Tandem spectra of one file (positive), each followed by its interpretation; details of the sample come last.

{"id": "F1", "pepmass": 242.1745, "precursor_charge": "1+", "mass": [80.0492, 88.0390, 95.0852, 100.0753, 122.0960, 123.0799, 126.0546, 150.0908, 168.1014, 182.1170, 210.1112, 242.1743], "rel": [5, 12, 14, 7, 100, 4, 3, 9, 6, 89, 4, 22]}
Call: The ion is C13H24NO3+. RT 261 s.
Annotated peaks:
  80.0492 = C5H6N+
  88.0390 = C3H6NO2+
  95.0852 = C7H11+
  100.0753 = C5H10NO+
  122.0960 = C8H12N+
  123.0799 = C8H11O+
  168.1014 = C9H14NO2+ (loss of C4H10O)
  182.1170 = C10H16NO2+ (loss of C3H8O)
  242.1743 = C13H24NO3+ precursor

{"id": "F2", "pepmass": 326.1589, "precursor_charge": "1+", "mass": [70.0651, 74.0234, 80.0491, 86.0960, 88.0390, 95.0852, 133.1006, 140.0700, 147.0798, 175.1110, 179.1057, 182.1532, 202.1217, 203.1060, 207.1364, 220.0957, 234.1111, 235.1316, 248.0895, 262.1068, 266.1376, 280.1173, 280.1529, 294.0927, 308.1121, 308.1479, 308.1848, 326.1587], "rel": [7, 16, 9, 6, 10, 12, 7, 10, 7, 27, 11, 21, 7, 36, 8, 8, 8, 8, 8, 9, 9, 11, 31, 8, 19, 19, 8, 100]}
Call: C16H24NO6+; most likely C16H23NO6 as [M+H]+. No structure assigned. Class: Carboxylic acids and derivatives. RT 248 s.
Annotated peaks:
  70.0651 = C4H8N+
  74.0234 = C2H4NO2+
  80.0491 = C5H6N+
  86.0960 = C5H12N+
  88.0390 = C3H6NO2+
  95.0852 = C7H11+
  133.1006 = C10H13+
  140.0700 = C7H10NO2+
  147.0798 = C10H11O+
  175.1110 = C12H15O+
  179.1057 = C11H15O2+
  182.1532 = C11H20NO+
  202.1217 = C13H16NO+
  203.1060 = C13H15O2+
  220.0957 = C12H14NO3+
  234.1111 = C13H16NO3+ (loss of C3H8O3)
  235.1316 = C14H19O3+ (loss of C2H5NO3)
  262.1068 = C14H16NO4+ (loss of C2H8O2)
  266.1376 = C14H20NO4+ (loss of C2H4O2)
  280.1173 = C14H18NO5+ (loss of C2H6O)
  280.1529 = C15H22NO4+ (loss of CH2O2)
  308.1479 = C16H22NO5+ (loss of H2O)
  326.1587 = C16H24NO6+ precursor

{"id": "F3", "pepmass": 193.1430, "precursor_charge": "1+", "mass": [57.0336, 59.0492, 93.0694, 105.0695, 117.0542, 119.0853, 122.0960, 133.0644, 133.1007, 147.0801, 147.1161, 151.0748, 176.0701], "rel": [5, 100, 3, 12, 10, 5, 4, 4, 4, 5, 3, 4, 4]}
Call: C9H21O4+; most likely C9H20O4 as [M+H]+. No structure assigned. Class: Organooxygen compounds. RT 250 s.
Annotated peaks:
  57.0336 = C3H5O+
  59.0492 = C3H7O+
  105.0695 = C8H9+ (loss of CH12O4)
Chance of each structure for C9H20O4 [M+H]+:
  2-[2-(2-hydroxypropoxy)propoxy]propan-1-ol, CC(O)COC(C)COC(C)CO, p=0.33
  3-[3-(3-hydroxypropoxy)propoxy]propan-1-ol, OCCCOCCCOCCCO, p=0.07
  none of these, p=0.60

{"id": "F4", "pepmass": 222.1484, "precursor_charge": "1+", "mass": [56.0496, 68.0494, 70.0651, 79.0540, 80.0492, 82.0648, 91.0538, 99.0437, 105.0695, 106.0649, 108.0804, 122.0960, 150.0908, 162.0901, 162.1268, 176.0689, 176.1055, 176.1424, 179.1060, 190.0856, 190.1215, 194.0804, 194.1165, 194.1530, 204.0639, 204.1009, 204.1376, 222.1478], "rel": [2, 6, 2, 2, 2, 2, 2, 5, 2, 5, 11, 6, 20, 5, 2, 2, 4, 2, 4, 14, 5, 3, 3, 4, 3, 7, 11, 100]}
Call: The ion is C13H20NO2+. RT 259 s.
Annotated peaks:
  56.0496 = C3H6N+
  68.0494 = C4H6N+
  70.0651 = C4H8N+
  79.0540 = C6H7+
  80.0492 = C5H6N+
  82.0648 = C5H8N+
  91.0538 = C7H7+
  99.0437 = C5H7O2+
  105.0695 = C8H9+
  106.0649 = C7H8N+
  108.0804 = C7H10N+
  122.0960 = C8H12N+
  150.0908 = C9H12NO+ (loss of C4H8O)
  162.0901 = C10H12NO+ (loss of C3H8O)
  162.1268 = C11H16N+ (loss of C2H4O2)
  176.1424 = C12H18N+ (loss of CH2O2)
  179.1060 = C11H15O2+ (loss of C2H5N)
  190.1215 = C12H16NO+ (loss of CH4O)
  194.1165 = C11H16NO2+ (loss of C2H4)
  194.1530 = C12H20NO+ (loss of CO)
  204.1376 = C13H18NO+ (loss of H2O)
  222.1478 = C13H20NO2+ precursor

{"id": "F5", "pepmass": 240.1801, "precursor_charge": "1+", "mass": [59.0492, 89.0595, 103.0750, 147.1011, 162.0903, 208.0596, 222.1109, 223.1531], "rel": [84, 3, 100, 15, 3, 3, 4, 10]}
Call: Best structure, with high confidence: Tetraglyme, COCCOCCOCCOCCOC (C10H22O5, [M+NH4]+). Class: Organooxygen compounds. RT 262 s.
Annotated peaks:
  59.0492 = C3H7O+
  103.0750 = C5H11O2+ (*CCOCCOC)
  147.1011 = C7H15O3+ (*CCOCCOCCOC)
  223.1531 = C10H23O5+ (loss of NH3)
Chance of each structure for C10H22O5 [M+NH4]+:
  Tetraglyme, COCCOCCOCCOCCOC, p=0.98
  none of these, p=0.02

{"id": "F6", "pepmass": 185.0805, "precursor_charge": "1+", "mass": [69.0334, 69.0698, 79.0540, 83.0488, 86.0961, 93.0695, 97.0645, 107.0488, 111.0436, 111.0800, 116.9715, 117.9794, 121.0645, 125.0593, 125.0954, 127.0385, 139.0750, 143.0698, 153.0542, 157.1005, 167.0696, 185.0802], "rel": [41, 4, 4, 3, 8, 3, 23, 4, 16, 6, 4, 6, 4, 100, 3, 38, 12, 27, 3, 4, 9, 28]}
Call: C9H13O4+; most likely C9H12O4 as [M+H]+. No structure assigned. RT 251 s.
Annotated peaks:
  69.0334 = C4H5O+
  79.0540 = C6H7+
  97.0645 = C6H9O+ (loss of C3H4O3)
  111.0436 = C6H7O2+ (loss of C3H6O2)
  111.0800 = C7H11O+ (loss of C2H2O3)
  121.0645 = C8H9O+ (loss of CH2O2 + H2O)
  125.0593 = C7H9O2+ (loss of C2H4O2)
  127.0385 = C6H7O3+ (loss of C3H6O)
  139.0750 = C8H11O2+ (loss of CH2O2)
  143.0698 = C7H11O3+ (loss of C2H2O)
  167.0696 = C9H11O3+ (loss of H2O)
  185.0802 = C9H13O4+ precursor

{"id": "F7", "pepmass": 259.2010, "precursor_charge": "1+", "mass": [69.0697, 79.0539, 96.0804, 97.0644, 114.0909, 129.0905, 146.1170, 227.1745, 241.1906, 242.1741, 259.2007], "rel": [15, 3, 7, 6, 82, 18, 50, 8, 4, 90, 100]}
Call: C13H27N2O3+; most likely C13H26N2O3 as [M+H]+. No structure assigned. Class: Fatty Acyls. RT 248 s.
Annotated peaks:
  69.0697 = C5H9+
  96.0804 = C6H10N+
  97.0644 = C6H9O+
  114.0909 = C6H12NO+
  129.0905 = C7H13O2+
  146.1170 = C7H16NO2+
  227.1745 = C12H23N2O2+ (loss of CH4O)
  241.1906 = C13H25N2O2+ (loss of H2O)
  242.1741 = C13H24NO3+ (loss of NH3)
  259.2007 = C13H27N2O3+ precursor
Chance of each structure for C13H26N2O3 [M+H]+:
  methyl 6-(6-aminohexanoylamino)hexanoate, COC(=O)CCCCCNC(=O)CCCCCN (in silico), p=0.14
  none of these, p=0.86

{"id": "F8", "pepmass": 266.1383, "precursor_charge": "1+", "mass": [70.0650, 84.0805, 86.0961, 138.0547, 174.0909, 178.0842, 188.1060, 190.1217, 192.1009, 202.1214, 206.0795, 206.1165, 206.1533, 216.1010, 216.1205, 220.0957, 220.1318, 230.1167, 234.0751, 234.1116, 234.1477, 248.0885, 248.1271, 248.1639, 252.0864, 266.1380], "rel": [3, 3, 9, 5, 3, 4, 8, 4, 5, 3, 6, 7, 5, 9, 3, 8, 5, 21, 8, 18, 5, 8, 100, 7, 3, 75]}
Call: The ion is C14H20NO4+. RT 256 s.
Annotated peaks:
  86.0961 = C5H12N+
  138.0547 = C7H8NO2+
  188.1060 = C12H14NO+ (loss of C2H6O3)
  192.1009 = C11H14NO2+ (loss of C3H6O2)
  206.1165 = C12H16NO2+ (loss of C2H4O2)
  216.1010 = C13H14NO2+ (loss of CH6O2)
  220.0957 = C12H14NO3+ (loss of C2H6O)
  220.1318 = C13H18NO2+ (loss of CH2O2)
  230.1167 = C14H16NO2+ (loss of 2 H2O)
  234.1116 = C13H16NO3+ (loss of CH4O)
  248.1271 = C14H18NO3+ (loss of H2O)
  266.1380 = C14H20NO4+ precursor

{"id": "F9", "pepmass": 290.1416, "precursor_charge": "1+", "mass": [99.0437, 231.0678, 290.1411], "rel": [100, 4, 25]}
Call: The ion is C13H24NO4S+. RT 260 s.
Annotated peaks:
  99.0437 = C5H7O2+
  231.0678 = C10H15O4S+ (loss of C3H9N)
  290.1411 = C13H24NO4S+ precursor

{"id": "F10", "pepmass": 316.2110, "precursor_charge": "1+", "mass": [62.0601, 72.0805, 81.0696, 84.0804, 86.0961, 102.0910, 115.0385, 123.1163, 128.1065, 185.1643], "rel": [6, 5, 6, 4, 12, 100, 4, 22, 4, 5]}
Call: C16H30NO5+; most likely C16H29NO5 as [M+H]+. No structure assigned. Class: Fatty Acyls. RT 249 s.
Annotated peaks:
  62.0601 = C2H8NO+
  72.0805 = C4H10N+
  81.0696 = C6H9+
  86.0961 = C5H12N+
  102.0910 = C5H12NO+
  115.0385 = C5H7O3+
  123.1163 = C9H15+
  128.1065 = C7H14NO+
Chance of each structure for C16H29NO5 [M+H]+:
  COC(=O)CCC(=O)OCCN1C(C)(C)CC(O)CC1(C)C, p=0.10
  CC1(C)CC(OC(=O)CCCC(=O)O)CC(C)(C)N1CCO (in silico), p=0.04
  COC(=O)CCC(=O)OC1CC(C)(C)N(CCO)C(C)(C)C1 (in silico), p=0.04
  none of these, p=0.82

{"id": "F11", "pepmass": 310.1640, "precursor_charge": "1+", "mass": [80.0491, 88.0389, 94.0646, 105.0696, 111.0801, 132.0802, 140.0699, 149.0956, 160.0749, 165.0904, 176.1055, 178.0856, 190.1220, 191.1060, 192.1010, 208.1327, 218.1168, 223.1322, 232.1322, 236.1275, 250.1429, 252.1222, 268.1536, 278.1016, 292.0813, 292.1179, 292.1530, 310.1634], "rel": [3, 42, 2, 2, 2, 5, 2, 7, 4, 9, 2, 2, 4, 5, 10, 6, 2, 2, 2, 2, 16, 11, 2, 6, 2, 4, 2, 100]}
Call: The ion is C16H24NO5+. RT 249 s.
Annotated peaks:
  80.0491 = C5H6N+
  88.0389 = C3H6NO2+
  94.0646 = C6H8N+
  105.0696 = C8H9+
  111.0801 = C7H11O+
  132.0802 = C9H10N+
  140.0699 = C7H10NO2+
  149.0956 = C10H13O+
  160.0749 = C10H10NO+
  165.0904 = C10H13O2+
  178.0856 = C10H12NO2+
  190.1220 = C12H16NO+
  191.1060 = C12H15O2+
  192.1010 = C11H14NO2+
  208.1327 = C12H18NO2+
  218.1168 = C13H16NO2+ (loss of C3H8O3)
  223.1322 = C13H19O3+ (loss of C3H5NO2)
  232.1322 = C14H18NO2+ (loss of C2H6O3)
  236.1275 = C13H18NO3+ (loss of C3H6O2)
  250.1429 = C14H20NO3+ (loss of C2H4O2)
  252.1222 = C13H18NO4+ (loss of C3H6O)
  268.1536 = C14H22NO4+ (loss of C2H2O)
  292.1530 = C16H22NO4+ (loss of H2O)
  310.1634 = C16H24NO5+ precursor

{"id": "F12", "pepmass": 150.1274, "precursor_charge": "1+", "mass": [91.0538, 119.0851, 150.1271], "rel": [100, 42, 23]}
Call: The ion is C10H16N+. Class: Benzene and substituted derivatives. RT 251 s.
Annotated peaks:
  91.0538 = C7H7+ (loss of C3H9N)
  119.0851 = C9H11+ (loss of CH5N)
  150.1271 = C10H16N+ precursor

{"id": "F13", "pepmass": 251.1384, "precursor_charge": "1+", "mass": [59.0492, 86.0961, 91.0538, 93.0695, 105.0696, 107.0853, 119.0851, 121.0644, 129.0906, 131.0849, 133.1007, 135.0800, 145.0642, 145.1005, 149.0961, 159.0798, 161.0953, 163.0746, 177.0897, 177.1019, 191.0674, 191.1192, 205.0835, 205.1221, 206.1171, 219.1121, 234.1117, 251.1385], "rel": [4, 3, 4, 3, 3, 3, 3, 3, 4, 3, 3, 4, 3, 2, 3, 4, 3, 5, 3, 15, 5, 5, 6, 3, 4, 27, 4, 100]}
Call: The ion is C13H19N2O3+. RT 264 s.
Annotated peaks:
  59.0492 = C3H7O+
  86.0961 = C5H12N+
  91.0538 = C7H7+
  93.0695 = C7H9+
  105.0696 = C8H9+
  107.0853 = C8H11+
  119.0851 = C9H11+
  121.0644 = C8H9O+
  129.0906 = C7H13O2+
  131.0849 = C10H11+
  133.1007 = C10H13+
  135.0800 = C9H11O+
  145.0642 = C10H9O+
  145.1005 = C11H13+
  149.0961 = C10H13O+
  159.0798 = C11H11O+ (loss of C2H8N2O2)
  161.0953 = C11H13O+ (loss of C2H6N2O2)
  163.0746 = C10H11O2+ (loss of C3H8N2O)
  177.0897 = C11H13O2+ (loss of C2H6N2O)
  177.1019 = C10H13N2O+ (loss of C3H6O2)
  206.1171 = C12H16NO2+ (loss of CH3NO)
  219.1121 = C12H15N2O2+ (loss of CH4O)
  234.1117 = C13H16NO3+ (loss of NH3)
  251.1385 = C13H19N2O3+ precursor

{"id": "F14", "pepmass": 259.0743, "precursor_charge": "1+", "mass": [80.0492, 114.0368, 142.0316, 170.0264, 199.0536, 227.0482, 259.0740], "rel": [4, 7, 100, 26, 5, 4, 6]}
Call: C10H15N2O4S+; most likely C10H14N2O4S as [M+H]+. No structure assigned. Class: Carboxylic acids and derivatives. RT 263 s.
Annotated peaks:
  114.0368 = C5H8NS+
  142.0316 = C6H8NOS+
  170.0264 = C7H8NO2S+ (loss of C3H7NO2)
  199.0536 = C8H11N2O2S+ (loss of C2H4O2)
  259.0740 = C10H15N2O4S+ precursor

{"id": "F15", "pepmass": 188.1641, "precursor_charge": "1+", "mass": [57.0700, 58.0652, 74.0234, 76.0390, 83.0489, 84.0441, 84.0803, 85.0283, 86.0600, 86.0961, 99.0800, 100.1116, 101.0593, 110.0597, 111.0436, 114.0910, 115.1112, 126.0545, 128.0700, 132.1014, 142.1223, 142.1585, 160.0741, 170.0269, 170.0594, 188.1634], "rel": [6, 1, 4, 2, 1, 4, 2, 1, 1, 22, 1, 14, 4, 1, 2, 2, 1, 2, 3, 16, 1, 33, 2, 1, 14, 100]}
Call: C10H22NO2+; most likely C10H21NO2 as [M+H]+. No structure assigned. Class: Carboxylic acids and derivatives. RT 254 s.
Annotated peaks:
  57.0700 = C4H9+
  58.0652 = C3H8N+
  74.0234 = C2H4NO2+
  76.0390 = C2H6NO2+
  83.0489 = C5H7O+
  84.0441 = C4H6NO+
  84.0803 = C5H10N+
  86.0961 = C5H12N+
  100.1116 = C6H14N+ (loss of C4H8O2)
  101.0593 = C5H9O2+ (loss of C5H13N)
  114.0910 = C6H12NO+ (loss of C4H10O)
  132.1014 = C6H14NO2+ (loss of C4H8)
  142.1585 = C9H20N+ (loss of CH2O2)
  188.1634 = C10H22NO2+ precursor
Chance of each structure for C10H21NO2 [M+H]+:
  2-(dibutylamino)acetic acid, CCCCN(CCCC)CC(=O)O, p=0.32
  none of these, p=0.68

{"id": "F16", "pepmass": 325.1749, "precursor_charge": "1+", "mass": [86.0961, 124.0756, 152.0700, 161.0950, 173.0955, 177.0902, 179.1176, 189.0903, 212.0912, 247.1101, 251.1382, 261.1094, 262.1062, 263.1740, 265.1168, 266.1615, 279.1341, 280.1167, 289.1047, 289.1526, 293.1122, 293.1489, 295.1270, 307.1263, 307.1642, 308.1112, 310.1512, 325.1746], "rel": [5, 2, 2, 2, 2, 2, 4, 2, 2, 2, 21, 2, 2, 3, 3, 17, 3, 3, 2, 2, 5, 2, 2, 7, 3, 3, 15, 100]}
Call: The ion is C16H25N2O5+. This ion alone may not settle the call. RT 252 s.
Annotated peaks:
  86.0961 = C5H12N+
  124.0756 = C7H10NO+
  152.0700 = C8H10NO2+
  161.0950 = C11H13O+
  173.0955 = C12H13O+
  177.0902 = C11H13O2+
  179.1176 = C10H15N2O+
  189.0903 = C12H13O2+
  212.0912 = C10H14NO4+
  251.1382 = C13H19N2O3+ (loss of C3H6O2)
  262.1062 = C14H16NO4+ (loss of C2H9NO)
  263.1740 = C15H23N2O2+ (loss of CH2O3)
  265.1168 = C13H17N2O4+ (loss of C3H8O)
  266.1615 = C14H22N2O3+•
  279.1341 = C14H19N2O4+ (loss of C2H6O)
  280.1167 = C14H18NO5+ (loss of C2H7N)
  293.1489 = C15H21N2O4+ (loss of CH4O)
  307.1642 = C16H23N2O4+ (loss of H2O)
  310.1512 = C15H22N2O5+•
  325.1746 = C16H25N2O5+ precursor

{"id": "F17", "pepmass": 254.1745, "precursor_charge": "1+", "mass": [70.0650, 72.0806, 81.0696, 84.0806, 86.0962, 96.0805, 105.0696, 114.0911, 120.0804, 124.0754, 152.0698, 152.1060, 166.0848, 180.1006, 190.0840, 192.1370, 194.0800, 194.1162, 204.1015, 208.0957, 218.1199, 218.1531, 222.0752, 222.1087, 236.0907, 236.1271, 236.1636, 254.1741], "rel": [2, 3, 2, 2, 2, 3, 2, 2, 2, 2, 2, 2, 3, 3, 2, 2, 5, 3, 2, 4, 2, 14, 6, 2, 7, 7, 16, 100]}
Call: The ion is C14H24NO3+. RT 260 s.
Annotated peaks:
  70.0650 = C4H8N+
  72.0806 = C4H10N+
  81.0696 = C6H9+
  84.0806 = C5H10N+
  86.0962 = C5H12N+
  96.0805 = C6H10N+
  105.0696 = C8H9+
  114.0911 = C6H12NO+
  120.0804 = C8H10N+
  124.0754 = C7H10NO+
  152.0698 = C8H10NO2+
  152.1060 = C9H14NO+
  180.1006 = C10H14NO2+ (loss of C4H10O)
  192.1370 = C12H18NO+ (loss of C2H6O2)
  194.1162 = C11H16NO2+ (loss of C3H8O)
  218.1531 = C14H20NO+ (loss of 2 H2O)
  236.1636 = C14H22NO2+ (loss of H2O)
  254.1741 = C14H24NO3+ precursor

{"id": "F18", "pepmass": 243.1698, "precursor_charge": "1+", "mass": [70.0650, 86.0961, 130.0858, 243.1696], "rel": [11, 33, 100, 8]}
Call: C12H23N2O3+; most likely C12H22N2O3 as [M+H]+. No structure assigned. Class: Carboxylic acids and derivatives. RT 254 s.
Annotated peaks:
  70.0650 = C4H8N+
  86.0961 = C5H12N+
  130.0858 = C6H12NO2+
  243.1696 = C12H23N2O3+ precursor

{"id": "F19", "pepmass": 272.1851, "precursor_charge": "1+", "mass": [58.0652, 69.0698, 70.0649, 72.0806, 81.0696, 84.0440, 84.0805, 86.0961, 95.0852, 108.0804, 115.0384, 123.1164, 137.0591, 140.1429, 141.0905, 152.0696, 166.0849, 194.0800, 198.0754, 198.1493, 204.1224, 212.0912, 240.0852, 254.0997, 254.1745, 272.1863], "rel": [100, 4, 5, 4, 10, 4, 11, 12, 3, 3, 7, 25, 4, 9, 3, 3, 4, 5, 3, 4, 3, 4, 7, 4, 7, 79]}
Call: C14H26NO4+; most likely C14H25NO4 as [M+H]+. No structure assigned. RT 255 s.
Annotated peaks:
  58.0652 = C3H8N+
  70.0649 = C4H8N+
  81.0696 = C6H9+
  84.0805 = C5H10N+
  86.0961 = C5H12N+
  115.0384 = C5H7O3+
  123.1164 = C9H15+
  140.1429 = C9H18N+
  254.1745 = C14H24NO3+ (loss of H2O)
  272.1863 = C14H26NO4+ precursor
Chance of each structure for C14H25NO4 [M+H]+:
  CC1(C)CC(OC(=O)CCCC(=O)O)CC(C)(C)N1, p=0.20
  COC(=O)CCC(=O)OC1CC(C)(C)NC(C)(C)C1, p=0.07
  none of these, p=0.73

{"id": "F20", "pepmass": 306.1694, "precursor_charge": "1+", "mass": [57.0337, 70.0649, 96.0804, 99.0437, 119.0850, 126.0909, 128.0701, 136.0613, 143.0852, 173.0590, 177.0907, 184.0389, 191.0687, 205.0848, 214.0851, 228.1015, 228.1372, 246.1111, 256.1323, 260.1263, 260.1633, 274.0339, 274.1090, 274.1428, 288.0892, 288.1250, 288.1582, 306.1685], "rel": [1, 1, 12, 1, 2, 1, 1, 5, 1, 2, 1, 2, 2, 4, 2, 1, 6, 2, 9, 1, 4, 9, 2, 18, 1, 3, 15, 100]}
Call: C17H24NO4+; most likely C17H23NO4 as [M+H]+. No structure assigned. RT 263 s.
Annotated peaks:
  57.0337 = C3H5O+
  70.0649 = C4H8N+
  96.0804 = C6H10N+
  99.0437 = C5H7O2+
  119.0850 = C9H11+
  126.0909 = C7H12NO+
  128.0701 = C6H10NO2+
  143.0852 = C11H11+
  173.0590 = C11H9O2+
  177.0907 = C11H13O2+
  205.0848 = C12H13O3+
  228.1015 = C14H14NO2+ (loss of C3H10O2)
  228.1372 = C15H18NO+ (loss of C2H6O3)
  246.1111 = C14H16NO3+ (loss of C3H8O)
  256.1323 = C16H18NO2+ (loss of CH6O2)
  260.1633 = C16H22NO2+ (loss of CH2O2)
  274.1428 = C16H20NO3+ (loss of CH4O)
  288.1582 = C17H22NO3+ (loss of H2O)
  306.1685 = C17H24NO4+ precursor
Chance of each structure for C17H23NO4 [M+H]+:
  COC1CC=C2CCN3CCCC4(O)COC(=O)C=C4C23C1, p=0.10
  COC1CC=C2CCN3CCCC4(CO)OC(=O)C=C4C23C1, p=0.06
  CCC1=CC2CC3(OC(=O)C=C13)C1CCC(C(OC)OC)N21, p=0.04
  COC(=O)CCC1CC2=CC(=O)OC23CC1N1CCCCC13 (in silico), p=0.03
  none of these, p=0.77

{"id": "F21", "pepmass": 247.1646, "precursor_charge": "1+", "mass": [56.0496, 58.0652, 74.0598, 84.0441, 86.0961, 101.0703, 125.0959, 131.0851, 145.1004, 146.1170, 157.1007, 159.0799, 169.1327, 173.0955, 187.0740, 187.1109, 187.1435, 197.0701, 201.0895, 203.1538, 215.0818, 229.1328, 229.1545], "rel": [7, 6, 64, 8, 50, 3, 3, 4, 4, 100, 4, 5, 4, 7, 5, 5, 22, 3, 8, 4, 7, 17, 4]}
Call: C11H23N2O4+; most likely C11H22N2O4 as [M+H]+. No structure assigned. Class: Carboxylic acids and derivatives. RT 257 s.
Annotated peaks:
  56.0496 = C3H6N+
  58.0652 = C3H8N+
  74.0598 = C3H8NO+
  84.0441 = C4H6NO+
  86.0961 = C5H12N+
  146.1170 = C7H16NO2+
  187.1435 = C9H19N2O2+ (loss of C2H4O2)
  229.1545 = C11H21N2O3+ (loss of H2O)
Chance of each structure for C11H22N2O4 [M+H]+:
  COC(=O)C(CC(C)C)NC(=O)C(N)C(C)O (in silico), p=0.10
  CCC(C)C(NC(=O)C(N)C(C)O)C(=O)OC (in silico), p=0.03
  none of these, p=0.87

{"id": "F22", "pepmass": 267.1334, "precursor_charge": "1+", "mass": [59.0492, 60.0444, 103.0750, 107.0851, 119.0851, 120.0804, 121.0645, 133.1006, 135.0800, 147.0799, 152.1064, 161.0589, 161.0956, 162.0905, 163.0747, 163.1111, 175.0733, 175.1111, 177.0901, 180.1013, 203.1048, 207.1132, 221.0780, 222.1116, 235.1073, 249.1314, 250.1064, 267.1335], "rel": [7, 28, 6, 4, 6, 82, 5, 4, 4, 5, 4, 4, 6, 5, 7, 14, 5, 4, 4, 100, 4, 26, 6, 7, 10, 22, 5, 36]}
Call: C13H19N2O4+; most likely C13H18N2O4 as [M+H]+. No structure assigned. Class: Carboxylic acids and derivatives. RT 266 s.
Annotated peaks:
  59.0492 = C3H7O+
  60.0444 = C2H6NO+
  103.0750 = C5H11O2+
  119.0851 = C9H11+
  120.0804 = C8H10N+
  121.0645 = C8H9O+
  133.1006 = C10H13+
  147.0799 = C10H11O+
  152.1064 = C9H14NO+
  161.0589 = C10H9O2+
  161.0956 = C11H13O+
  162.0905 = C10H12NO+
  163.0747 = C10H11O2+
  163.1111 = C11H15O+
  175.1111 = C12H15O+ (loss of CH4N2O3)
  180.1013 = C10H14NO2+ (loss of C3H5NO2)
  207.1132 = C11H15N2O2+ (loss of C2H4O2)
  222.1116 = C12H16NO3+ (loss of CH3NO)
  235.1073 = C12H15N2O3+ (loss of CH4O)
  250.1064 = C13H16NO4+ (loss of NH3)
  267.1335 = C13H19N2O4+ precursor

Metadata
Source given for the study: environmental samples
Sample metadata: extract: PPL solid-phase extraction; method: laboratory 16; material: algae extract 15% in marine DOM
Project: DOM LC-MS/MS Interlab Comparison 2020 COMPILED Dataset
